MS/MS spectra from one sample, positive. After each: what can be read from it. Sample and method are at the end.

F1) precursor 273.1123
227.107 6 C15H15O2+ loss of CH2O2
231.102 20 C14H15O3+ loss of C2H2O
240.078 24 C15H12O3+•
245.081 6 C14H13O4+ loss of C2H4
255.102 103 C16H15O3+ loss of H2O
256.105 11
258.089 51 C15H14O4+•
273.112 999 precursor
Assignment: C16H17O4+; most likely C16H16O4 as [M+H]+. No structure assigned. (p = 0.84). Elutes at 6.4 min.
Candidates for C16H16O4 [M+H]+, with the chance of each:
COc1ccc2c(c1)C(=O)C1=C(C2=O)C(C)(C)C(C)O1 0.12
Trypethelone, Cc1cc(O)cc2c1C1=C(C(=O)C2=O)C(C)(C)C(C)O1 0.06
COC1=CC(=O)c2c(c(C)c3c(C)coc3c2O)C1C 0.05
other 0.77

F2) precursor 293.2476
57.070 192 C4H9+
67.054 640 C5H7+
69.070 238 C5H9+
79.054 340 C6H7+
81.070 866 C6H9+
83.086 199 C6H11+
85.065 163 C5H9O+
91.054 138 C7H7+
93.070 766 C7H9+
95.086 815 C7H11+
105.070 150 C8H9+
107.086 746 C8H11+
109.101 488 C8H13+
119.086 212 C9H11+
121.101 999 C9H13+
123.117 186 C9H15+
131.086 431 C10H11+
133.101 195 C10H13+
135.081 396 C9H11O+
135.117 498 C10H15+
137.133 132 C10H17+
145.101 369 C11H13+
149.096 841 C10H13O+
149.132 159 C11H17+
159.117 217 C12H15+
163.112 438 C11H15O+
173.132 131
177.128 139 C12H17O+
177.164 249 C13H21+
219.211 772 C16H27+ loss of C3H6O2
233.226 203 C17H29+ loss of C2H4O2
243.211 667 C18H27+ loss of CH6O2
257.081 326
261.221 954 C18H29O+ loss of CH4O
262.225 126
293.247 575 precursor
Assignment: The ion is C19H33O2+. (p = 1.00). Elutes at 6.5 min.

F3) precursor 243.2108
57.070 33 C4H9+
67.054 22 C5H7+
69.070 14 C5H9+
71.086 28 C5H11+
79.054 15 C6H7+
81.070 35 C6H9+
83.085 9 C6H11+
91.054 25 C7H7+
93.070 25 C7H9+
95.086 32 C7H11+
105.070 29 C8H9+
107.086 24 C8H11+
109.101 26 C8H13+
117.070 49 C9H9+
119.086 35 C9H11+
121.101 40 C9H13+
123.117 15 C9H15+
131.086 187 C10H11+
132.089 7
133.101 36 C10H13+
135.117 19 C10H15+
145.101 155 C11H13+ loss of C7H14
146.105 7
147.117 32 C11H15+ loss of C7H12
149.133 18 C11H17+ loss of C7H10
159.117 147 C12H15+ loss of C6H12
160.121 8
161.133 57 C12H17+ loss of C6H10
163.148 11 C12H19+ loss of C6H8
173.133 133 C13H17+ loss of C5H10
174.136 8
175.148 16 C13H19+ loss of C5H8
187.148 73 C14H19+ loss of C4H8
201.164 38 C15H21+ loss of C3H6
215.180 24 C16H23+ loss of C2H4
243.211 999 precursor
Assignment: The ion is C18H27+. (p = 1.00). Elutes at 6.5 min.

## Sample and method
Sample origin: Alternaria
Mass spectrometer: Q Exactive
Preparation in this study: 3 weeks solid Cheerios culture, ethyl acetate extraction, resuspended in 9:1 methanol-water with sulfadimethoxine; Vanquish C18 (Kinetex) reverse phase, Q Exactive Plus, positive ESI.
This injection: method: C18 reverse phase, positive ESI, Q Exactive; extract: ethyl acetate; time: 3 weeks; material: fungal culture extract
Data set: Chemical and Genetic Fungal Diversity
